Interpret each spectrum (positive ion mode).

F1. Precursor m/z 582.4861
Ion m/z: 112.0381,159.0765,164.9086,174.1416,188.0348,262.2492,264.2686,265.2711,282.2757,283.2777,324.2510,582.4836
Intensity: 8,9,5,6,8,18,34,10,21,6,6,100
label: C5H6NO2+,-,-,-,-,C16H33NNa+,C18H34N+,-,-,-,-,C36H65NNaO3+ precursor
Annotation: Lipid Cer 36:4;O2 (C36H65NO3, [M+Na]+); chains and positions are not fixed. Another ion of the same compound would help confirm this. Retention time: 10.4 min.

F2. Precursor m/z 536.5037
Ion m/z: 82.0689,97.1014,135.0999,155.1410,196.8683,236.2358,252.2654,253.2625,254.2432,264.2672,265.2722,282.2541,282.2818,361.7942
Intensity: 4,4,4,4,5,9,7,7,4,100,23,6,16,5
label: -,C7H13+,-,-,-,C16H30N+,-,-,-,C18H34N+,-,-,-,-
Annotation: [M+H]+ of Cer 18:1;O2/16:1, C34H65NO3 (rule-based lipid annotation). Retention time: 11.0 min.

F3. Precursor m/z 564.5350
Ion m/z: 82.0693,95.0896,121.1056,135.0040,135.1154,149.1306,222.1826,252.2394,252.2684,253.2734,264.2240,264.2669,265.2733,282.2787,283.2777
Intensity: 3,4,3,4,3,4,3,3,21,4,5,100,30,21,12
label: -,-,-,-,-,-,-,-,C17H34N+,-,-,C18H34N+,-,C18H36NO+,-
Annotation: Lipid: Cer 18:1;O2/18:1 (C36H69NO3, [M+H]+). Double-bond positions are not determined. Retention time: 12.0 min.

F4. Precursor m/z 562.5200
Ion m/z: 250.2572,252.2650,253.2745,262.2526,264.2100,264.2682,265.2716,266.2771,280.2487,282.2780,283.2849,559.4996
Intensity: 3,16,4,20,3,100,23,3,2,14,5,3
label: -,-,-,C18H32N+,-,C18H34N+,-,-,-,C18H36NO+,-,-
Annotation: Lipid: Cer 18:1;O2/18:2 (C36H67NO3, [M+H]+). Double-bond positions are not determined. Retention time: 11.1 min.

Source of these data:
Sample origin: Mus musculus
Mass spectrometer: maXis
Study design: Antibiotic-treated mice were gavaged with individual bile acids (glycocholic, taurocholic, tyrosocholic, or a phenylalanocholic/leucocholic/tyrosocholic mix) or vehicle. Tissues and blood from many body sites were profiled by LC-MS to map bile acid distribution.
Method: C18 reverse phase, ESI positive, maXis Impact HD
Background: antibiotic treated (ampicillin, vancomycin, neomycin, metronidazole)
Health: healthy
Treatment: vehicle gavage
Extract: methanol-water (7:3)
Material: ileum
Title: Antibiotic Mice All Tissue
